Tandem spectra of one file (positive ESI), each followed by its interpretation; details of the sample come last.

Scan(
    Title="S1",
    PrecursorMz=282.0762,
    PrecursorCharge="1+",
    ions={282.0762: (100.00, "precursor"), 238.0863: (52.98, "C15H12NO2+ loss of CO2"), 210.0553: (11.60, "C13H8NO2+ loss of C3H4O2"), 210.0910: (6.17, "C14H12NO+ loss of C2O3"), 182.0609: (2.86, "C12H8NO+")}
)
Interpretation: C16H12NO4+; most likely C16H11NO4 as [M+H]+. No structure assigned. Estimated probability 0.81. Eluted at 1.7 min.

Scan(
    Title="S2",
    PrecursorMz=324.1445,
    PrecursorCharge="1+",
    ions={234.1125: (100.00, "C13H16NO3+ loss of C3H6O3"), 262.1438: (53.17, "C15H20NO3+ loss of CH2O3"), 164.1071: (45.39, "C10H14NO+"), 280.1543: (34.13, "C15H22NO4+ loss of CO2"), 324.1443: (28.66, "precursor"), 216.1019: (17.81, "C13H14NO2+"), 190.1227: (4.34, "C12H16NO+"), 188.1075: (4.10, "C12H14NO+")}
)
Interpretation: Best ion formula, uncertain: C16H22NO6+. Estimated probability 0.63. Eluted at 1.9 min.

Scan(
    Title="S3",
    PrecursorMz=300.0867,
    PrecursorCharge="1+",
    ions={282.0761: (100.00, "C16H12NO4+ loss of H2O"), 238.0863: (78.52, "C15H12NO2+ loss of CH2O3"), 300.0866: (69.68, "precursor"), 212.1071: (25.90, "C14H14NO+ loss of C2O4"), 256.0964: 19.80, 210.0550: (14.97, "C13H8NO2+ loss of C3H6O3"), 210.0906: 7.21}
)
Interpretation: C16H14NO5+; most likely C16H13NO5 as [M+H]+. No structure assigned. Estimated probability 0.90. Eluted at 2.4 min.

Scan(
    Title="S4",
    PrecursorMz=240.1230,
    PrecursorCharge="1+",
    ions={222.1125: (100.00, "C12H16NO3+ loss of H2O"), 240.1226: (26.27, "precursor"), 163.0992: (12.78, "C10H13NO+•"), 180.1021: (10.49, "C10H14NO2+ loss of C2H4O2"), 194.1177: (6.41, "C11H16NO2+ loss of CH2O2"), 162.0917: (4.32, "C10H12NO+ loss of C2H6O3")}
)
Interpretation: C12H18NO4+; most likely C12H17NO4 as [M+H]+. No structure assigned. Estimated probability 0.92. Eluted at 2.6 min.

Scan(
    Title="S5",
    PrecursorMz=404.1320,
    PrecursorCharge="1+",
    ions={386.1212: (100.00, "C18H21NNaO7+ loss of H2O"), 368.1104: 54.93, 278.0784: (51.95, "C14H14O6+•"), 296.0892: (48.12, "C14H16O7+•"), 342.1301: 33.69, 252.1001: (27.51, "C14H15NNaO2+"), 324.1207: (24.06, "C17H19NNaO4+ loss of CH4O4"), 280.1308: (20.36, "C16H19NNaO2+"), 322.0686: 13.57, 340.0789: 13.20}
)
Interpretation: C18H23NNaO8+; most likely C18H23NO8 as [M+Na]+. No structure assigned. This ion alone may not settle the call. Estimated probability 0.79. Eluted at 2.8 min.

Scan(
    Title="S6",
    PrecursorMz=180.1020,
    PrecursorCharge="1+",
    ions={180.1019: (100.00, "precursor"), 152.1071: (27.51, "C9H14NO+ loss of CO"), 97.9919: 14.15, 162.0914: (7.76, "C10H12NO+ loss of H2O"), 116.0022: 7.42, 134.0966: (2.60, "C9H12N+ loss of CH2O2"), 152.0703: (1.82, "C8H10NO2+ loss of C2H4"), 124.0756: (1.78, "C7H10NO+ loss of C3H4O"), 108.0811: (1.29, "C7H10N+ loss of C3H4O2"), 124.1119: (1.13, "C8H14N+ loss of C2O2")}
)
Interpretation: The ion is C10H14NO2+. Estimated probability 1.00. Eluted at 2.9 min.

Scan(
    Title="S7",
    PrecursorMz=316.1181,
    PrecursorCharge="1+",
    ions={272.1282: (100.00, "C16H18NO3+ loss of CO2"), 240.1020: (94.48, "C15H14NO2+ loss of C2H4O3"), 198.0915: (44.56, "C13H12NO+"), 316.1182: (23.43, "precursor"), 298.1100: 4.06}
)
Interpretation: Best ion formula, uncertain: C17H18NO5+. Estimated probability 0.52. Eluted at 3.3 min.

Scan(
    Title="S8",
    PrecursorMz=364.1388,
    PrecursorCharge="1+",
    ions={318.0972: (100.00, "C16H16NO6+ loss of C2H6O"), 228.0657: (44.85, "C13H10NO3+"), 256.0968: (40.80, "C15H14NO3+"), 274.1073: (37.60, "C15H16NO4+ loss of C3H6O3"), 188.1071: (27.37, "C12H14NO+"), 246.0761: (18.93, "C13H12NO4+"), 336.1079: (18.46, "C16H18NO7+ loss of C2H4"), 178.0863: (18.13, "C10H12NO2+"), 323.0550: 14.98, 228.1007: (13.60, "C11H16O5+•")}
)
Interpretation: The ion is C18H22NO7+. Estimated probability 0.99. Eluted at 3.4 min.

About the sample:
Acquired on: Q Exactive
Study design: Mice were fed a normal, iron-enriched (0.6% Fe) or iron-depleted diet for about three months. Fecal metabolites were tracked over time to see how dietary iron changes the gut metabolome.
Preparation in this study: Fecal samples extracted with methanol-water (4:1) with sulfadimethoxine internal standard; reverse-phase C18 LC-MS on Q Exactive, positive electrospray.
Run type: pooled QC
Method: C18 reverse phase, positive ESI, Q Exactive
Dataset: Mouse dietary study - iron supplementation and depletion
Tags: Dietary study, iron, metals
MassIVE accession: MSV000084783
